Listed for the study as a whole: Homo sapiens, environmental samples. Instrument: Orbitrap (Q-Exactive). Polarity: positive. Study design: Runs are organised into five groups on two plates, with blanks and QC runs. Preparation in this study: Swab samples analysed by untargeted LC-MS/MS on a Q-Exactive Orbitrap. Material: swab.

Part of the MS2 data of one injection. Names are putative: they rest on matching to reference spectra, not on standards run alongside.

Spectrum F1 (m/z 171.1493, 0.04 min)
83.0503:2 83.0861:19[C6H11+] 89.0714:74[C3H9N2O+] 90.0563:4 90.0756:2 97.0659:2 97.1027:6 99.0449:3 107.0869:5 111.0442:9 116.0708:9 125.0979:5 139.0388:11 171.1490:100[precursor]
Result: Likely formula C9H18N2O ([M+H]+, ion C9H19N2O+). Estimated probability 0.91.
Chance of each structure for C9H18N2O [M+H]+: 3-Cyclohexyl-1,1-dimethylurea, CN(C)C(=O)NC1CCCCC1: 0.25 | 1-Cyclohexyl-3-ethylurea, CCNC(=O)NC1CCCCC1: 0.05 | not listed: 0.70

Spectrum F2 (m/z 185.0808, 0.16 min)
81.0711:6 83.0860:11[C6H11+] 85.0289:12[C4H5O2+] 88.0220:13 97.1026:7 114.0564:6 125.0598:41[C7H9O2+] 153.0201:6 153.0545:100[C8H9O3+] 154.0622:27[C8H10O3+•] 157.0515:8 170.0596:37 171.0624:5 185.0808:44[precursor]
Result: Likely formula C9H12O4 ([M+H]+, ion C9H13O4+). Estimated probability 0.99.

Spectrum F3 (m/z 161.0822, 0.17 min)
79.0296:19[C4H3N2+] 92.0498:9[C6H6N+] 93.0452:61[C5H5N2+] 95.0608:16[C5H7N2+] 96.0448:21 105.0338:11 107.0606:6[C6H7N2+] 108.0562:5[C5H6N3+] 111.0556:8 119.0605:18[C7H7N2+] 120.0558:93[C6H6N3+] 121.0643:25[C6H7N3+•] 134.0712:16[C7H8N3+] 161.0821:100[precursor]
Result: Composition C8H9N4+; not identified further. Estimated probability 0.97.

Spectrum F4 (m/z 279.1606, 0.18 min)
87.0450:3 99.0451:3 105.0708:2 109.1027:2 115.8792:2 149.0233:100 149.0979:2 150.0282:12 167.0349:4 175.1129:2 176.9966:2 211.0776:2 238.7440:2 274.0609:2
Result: Not annotated.

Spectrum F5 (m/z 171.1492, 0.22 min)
79.0555:4 83.0860:14[C6H11+] 89.0714:73[C3H9N2O+] 93.0708:2 97.0657:2 97.1014:6[C7H13+] 107.0868:4 111.0443:7 111.0816:3[C7H11O+] 125.0609:2 125.0976:3 139.0390:12 153.0922:3 171.1491:100[precursor]
Result: Likely formula C9H18N2O ([M+H]+, ion C9H19N2O+). Estimated probability 0.91.
Chance of each structure for C9H18N2O [M+H]+: 3-Cyclohexyl-1,1-dimethylurea, CN(C)C(=O)NC1CCCCC1: 0.25 | 1-Cyclohexyl-3-ethylurea, CCNC(=O)NC1CCCCC1: 0.05 | not listed: 0.70

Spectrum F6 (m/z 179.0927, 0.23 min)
91.0545:1 95.0608:25[C5H7N2+] 96.0563:1 96.0640:1 110.0716:2 119.0490:2 120.0558:4 121.0648:1 137.0821:100[C6H9N4+] 138.0860:7 147.0438:4 161.0595:1 161.0817:3 179.0927:15[precursor]
Result: Composition C8H11N4O+; not identified further. Estimated probability 1.00.

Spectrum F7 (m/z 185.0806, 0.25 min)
83.0862:26[C6H11+] 85.0296:14 88.0219:40 93.0712:12 97.0658:7[C6H9O+] 97.1025:23 125.0597:46[C7H9O2+] 153.0191:10 153.0545:100[C8H9O3+] 154.0620:28[C8H10O3+•] 155.0351:11[C7H7O4+] 157.0514:17 170.0572:79[C8H10O4+•] 185.0808:35[precursor]
Result: Likely formula C9H12O4 ([M+H]+, ion C9H13O4+). Class: Phenols. Estimated probability 0.98.

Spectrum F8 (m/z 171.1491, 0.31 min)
79.0554:2 83.0503:2 83.0860:16[C6H11+] 89.0714:71[C3H9N2O+] 95.0865:1 97.1025:5 99.0451:1 107.0869:3 109.1022:1 111.0456:7 125.0972:3[C8H13O+] 139.0407:9 153.0920:2 171.1491:100[precursor]
Result: Likely formula C9H18N2O ([M+H]+, ion C9H19N2O+). Estimated probability 0.91.
Chance of each structure for C9H18N2O [M+H]+: 3-Cyclohexyl-1,1-dimethylurea, CN(C)C(=O)NC1CCCCC1: 0.25 | 1-Cyclohexyl-3-ethylurea, CCNC(=O)NC1CCCCC1: 0.05 | not listed: 0.70

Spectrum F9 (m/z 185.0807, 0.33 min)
83.0869:35 85.0296:7 88.0220:32 95.0867:6 97.1018:29[C7H13+] 111.1183:16 125.0596:26[C7H9O2+] 153.0565:66 154.0632:18[C8H10O3+•] 155.0343:9[C7H7O4+] 157.0516:7 170.0572:100[C8H10O4+•] 171.0632:15 185.0807:26[precursor]
Result: Likely formula C9H12O4 ([M+H]+, ion C9H13O4+). Estimated probability 0.96.

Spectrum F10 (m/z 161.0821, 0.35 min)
79.0296:10[C4H3N2+] 92.0508:10 93.0451:52[C5H5N2+] 95.0607:15[C5H7N2+] 96.0448:21 105.0338:9 107.0605:5[C6H7N2+] 108.0559:7[C5H6N3+] 111.0555:9 119.0605:21[C7H7N2+] 120.0557:81[C6H6N3+] 121.0644:24[C6H7N3+•] 134.0712:15[C7H8N3+] 161.0821:100[precursor]
Result: Composition C8H9N4+; not identified further. Estimated probability 0.97.

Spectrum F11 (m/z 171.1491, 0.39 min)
83.0503:1 83.0861:14[C6H11+] 89.0714:66[C3H9N2O+] 93.0712:1 95.0866:2 97.1017:6[C7H13+] 99.0449:1 107.0865:2 111.0454:4 125.0977:4 126.0929:1 139.0407:9 153.0921:2 171.1491:100[precursor]
Result: Likely formula C9H18N2O ([M+H]+, ion C9H19N2O+). Estimated probability 0.91.
Chance of each structure for C9H18N2O [M+H]+: 3-Cyclohexyl-1,1-dimethylurea, CN(C)C(=O)NC1CCCCC1: 0.25 | 1-Cyclohexyl-3-ethylurea, CCNC(=O)NC1CCCCC1: 0.05 | not listed: 0.70

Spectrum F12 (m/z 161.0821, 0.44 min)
79.0296:8[C4H3N2+] 92.0498:7[C6H6N+] 93.0451:51[C5H5N2+] 95.0607:17[C5H7N2+] 96.0447:19 105.0338:9 107.0619:5 108.0559:7[C5H6N3+] 111.0555:8 119.0605:19[C7H7N2+] 120.0557:84[C6H6N3+] 121.0643:24[C6H7N3+•] 134.0711:16[C7H8N3+] 161.0821:100[precursor]
Result: Composition C8H9N4+; not identified further. Estimated probability 0.97.

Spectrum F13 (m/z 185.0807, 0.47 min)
83.0861:45[C6H11+] 85.0296:7 88.0220:35 95.0868:13 97.1016:32[C7H13+] 107.0867:7 111.1181:12 125.0243:7[C6H5O3+] 125.0599:30[C7H9O2+] 153.0546:54[C8H9O3+] 154.0636:15[C8H10O3+•] 155.0354:13 170.0571:100[C8H10O4+•] 185.0832:20[precursor]
Result: Likely formula C9H12O4 ([M+H]+, ion C9H13O4+). Estimated probability 0.97.

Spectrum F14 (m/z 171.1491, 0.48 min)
81.0710:1 83.0502:2 83.0860:13[C6H11+] 89.0714:66[C3H9N2O+] 90.0755:1 97.0660:2 97.1026:6 107.0869:4 109.1022:2 111.0456:5 125.0977:2 139.0391:9 153.0922:1 171.1490:100[precursor]
Result: Likely formula C9H18N2O ([M+H]+, ion C9H19N2O+). Estimated probability 0.91.
Chance of each structure for C9H18N2O [M+H]+: 3-Cyclohexyl-1,1-dimethylurea, CN(C)C(=O)NC1CCCCC1: 0.25 | 1-Cyclohexyl-3-ethylurea, CCNC(=O)NC1CCCCC1: 0.05 | not listed: 0.70

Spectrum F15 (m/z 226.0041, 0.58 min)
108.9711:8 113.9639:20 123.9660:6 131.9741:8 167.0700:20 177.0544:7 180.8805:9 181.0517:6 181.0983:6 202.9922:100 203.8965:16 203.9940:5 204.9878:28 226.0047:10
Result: No annotation.

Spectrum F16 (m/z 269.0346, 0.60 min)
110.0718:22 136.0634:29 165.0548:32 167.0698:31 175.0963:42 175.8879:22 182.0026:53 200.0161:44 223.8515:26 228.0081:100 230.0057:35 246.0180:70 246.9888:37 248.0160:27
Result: Not annotated.

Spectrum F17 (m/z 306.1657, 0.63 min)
84.0456:11 86.0969:60[C5H12N+] 102.0553:46[C4H8NO2+] 121.9661:17 123.9660:13 127.0391:15[C6H7O3+] 129.0675:44 132.1036:61 147.0763:100[C5H11N2O3+] 173.1285:20[C8H17N2O2+] 175.0712:96[C6H11N2O4+] 192.0766:23[C9H10N3O2+] 219.1336:39[C9H19N2O4+] 288.1548:14[C12H22N3O5+]
Result: Likely formula C12H23N3O6 ([M+H]+, ion C12H24N3O6+). Estimated probability 0.96.
Chance of each structure for C12H23N3O6 [M+H]+: Ser-Ser-Leu, CC(C)CC(NC(=O)C(CO)NC(=O)C(N)CO)C(=O)O: 0.49 | Ser-Ser-Ile, CCC(C)C(NC(=O)C(CO)NC(=O)C(N)CO)C(=O)O: 0.10 | not listed: 0.41

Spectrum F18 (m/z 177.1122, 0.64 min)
81.0704:9[C6H9+] 89.0601:18[C4H9O2+] 91.0546:5[C7H7+] 95.0859:9[C7H11+] 97.0651:100[C6H9O+] 98.0684:7 119.0493:18 121.9664:8 123.0804:10[C8H11O+] 123.9643:10 128.9507:8 141.0909:75[C8H13O2+] 142.0943:9 146.9612:7
Result: Likely formula C8H16O4 ([M+H]+, ion C8H17O4+). Estimated probability 0.95.
Chance of each structure for C8H16O4 [M+H]+: CC(O)C1(O)CCC(O)OC1C (in silico): 0.18 | 2,3-Dihydropyrenophorolic acid, CC(O)CCC(O)CCC(=O)O: 0.04 | not listed: 0.78

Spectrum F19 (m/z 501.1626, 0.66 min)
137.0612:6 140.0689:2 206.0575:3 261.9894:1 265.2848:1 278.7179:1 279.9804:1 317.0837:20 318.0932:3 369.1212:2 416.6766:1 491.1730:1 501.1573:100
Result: Unassigned.

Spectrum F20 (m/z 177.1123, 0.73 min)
81.0704:6[C6H9+] 91.0546:4 95.0859:7[C7H11+] 97.0651:100[C6H9O+] 98.0684:7 119.0493:11 123.0805:11[C8H11O+] 123.9644:4 128.9507:5 135.9455:2 141.0908:81[C8H13O2+] 142.0942:9 146.9610:4 147.0442:2
Result: Likely formula C8H16O4 ([M+H]+, ion C8H17O4+). Estimated probability 0.97.
Chance of each structure for C8H16O4 [M+H]+: CC(O)C1(O)CCC(O)OC1C (in silico): 0.18 | 2,3-Dihydropyrenophorolic acid, CC(O)CCC(O)CCC(=O)O: 0.04 | not listed: 0.78

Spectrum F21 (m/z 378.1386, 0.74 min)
85.0297:9 95.0495:11[C6H7O+] 97.0294:3 123.0456:17 127.0399:3 140.0467:49[C7H8O3+•] 140.0693:2 141.0514:3 155.0700:61[C8H11O3+] 156.0775:8 180.0890:8 181.0493:10[C9H9O4+] 199.0598:100[C9H11O5+] 200.0634:12
Result: Glucosyringic acid, COc1cc(C(=O)O)cc(OC)c1OC1OC(CO)C(O)C(O)C1O or a close isomer (C15H20O10, [M+NH4]+). Class: Tannins. Estimated probability 0.94.
Chance of each structure for C15H20O10 [M+NH4]+: Glucosyringic acid, COc1cc(C(=O)O)cc(OC)c1OC1OC(CO)C(O)C(O)C1O: 0.40 | Benzoic acid + 1O, 2MeO, O-Hex, COc1cc(C(=O)OC2OC(CO)C(O)C(O)C2O)cc(OC)c1O: 0.12 | not listed: 0.48

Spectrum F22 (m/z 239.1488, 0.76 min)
87.0445:1 89.0602:100[C4H9O2+] 90.0634:4 95.0495:2 107.0705:5[C4H11O3+] 133.0858:47[C6H13O3+] 134.0889:3 151.0963:5[C6H15O4+] 177.1121:6[C8H17O4+] 181.0478:2 195.1225:53[C8H19O5+] 196.1258:2 221.0771:2 239.1484:8[precursor]
Result: Composition C10H23O6+; not identified further. Possibly formed in the source. Estimated probability 1.00.

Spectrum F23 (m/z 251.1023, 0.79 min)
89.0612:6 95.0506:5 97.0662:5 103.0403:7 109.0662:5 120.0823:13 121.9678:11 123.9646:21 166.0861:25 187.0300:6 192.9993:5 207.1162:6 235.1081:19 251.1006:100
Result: Unassigned.

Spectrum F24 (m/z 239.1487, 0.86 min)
87.0446:1 89.0602:100[C4H9O2+] 90.0635:5 95.0493:2 107.0706:4 133.0859:49[C6H13O3+] 134.0891:3 151.0963:5[C6H15O4+] 177.1122:6[C8H17O4+] 195.1226:34[C8H19O5+] 196.1253:2 217.9983:2 223.0940:2 239.1486:9[precursor]
Result: Composition C10H23O6+; not identified further. Class: Organooxygen compounds. Possibly formed in the source. Estimated probability 1.00.

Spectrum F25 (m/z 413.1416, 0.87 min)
140.0680:13 143.1077:1[C8H15O2+] 181.0518:3 185.0439:1[C8H9O5+] 189.0548:3[C11H9O3+] 203.0249:1 206.1883:1 208.9890:1 250.0806:8[C11H15NaO5+•] 251.0886:16[C11H16NaO5+] 252.0953:1 282.1480:1 301.1443:1 413.1410:100[precursor]
Result: Likely formula C17H26O10 ([M+Na]+, ion C17H26NaO10+). Estimated probability 0.98.
Chance of each structure for C17H26O10 [M+Na]+: COc1cc(CC(O)CO)cc(OC)c1OC1OC(CO)C(O)C(O)C1O: 0.48 | not listed: 0.52

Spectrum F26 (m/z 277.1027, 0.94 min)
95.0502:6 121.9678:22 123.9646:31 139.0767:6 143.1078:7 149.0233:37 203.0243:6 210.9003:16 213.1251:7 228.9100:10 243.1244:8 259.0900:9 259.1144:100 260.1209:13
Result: Unknown.

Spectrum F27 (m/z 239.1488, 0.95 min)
87.0445:2 89.0602:100[C4H9O2+] 90.0634:5 95.0496:2 99.0445:1 107.0705:3 133.0859:42[C6H13O3+] 134.0889:3 151.0962:3 177.1123:5[C8H17O4+] 195.1228:11[C8H19O5+] 217.9982:1 223.0937:4 239.1483:9[precursor]
Result: Composition C10H23O6+; not identified further. Class: Organooxygen compounds. Possibly formed in the source. Estimated probability 1.00.

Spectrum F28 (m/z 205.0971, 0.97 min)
118.0652:8[C8H8N+] 121.9662:2 132.0807:4[C9H10N+] 144.0806:12[C10H10N+] 145.0841:1 146.0598:67[C9H8NO+] 147.0632:8 159.0914:8[C10H11N2+] 170.0597:3[C11H8NO+] 188.0703:100[C11H10NO2+] 189.0737:16 205.0977:2[precursor]
Result: Tryptophan, C11H12N2O2, [M+H]+, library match (level 2). SMILES NC(Cc1c[nH]c2ccccc12)C(=O)O Ambiguous: O=C(O)CNCc1c[nH]c2ccccc12 fits too.

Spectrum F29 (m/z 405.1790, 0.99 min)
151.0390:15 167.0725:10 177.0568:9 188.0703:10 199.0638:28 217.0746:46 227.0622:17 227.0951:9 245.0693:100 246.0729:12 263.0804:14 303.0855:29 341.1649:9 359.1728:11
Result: No annotation.

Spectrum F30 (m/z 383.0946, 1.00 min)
125.0972:1[C8H13O+] 127.0405:1 140.0680:17 183.1014:1[C10H15O3+] 185.0447:16[C8H9O5+] 205.0300:2 207.0295:3[C10H7O5+] 221.0415:12[C9H10NaO5+] 222.0481:1 223.0387:18 224.0459:3 225.0369:21[C8H10NaO6+] 225.1125:1[C12H17O4+] 383.0941:100[precursor]
Result: Likely formula C15H20O10 ([M+Na]+, ion C15H20NaO10+). Estimated probability 0.94.
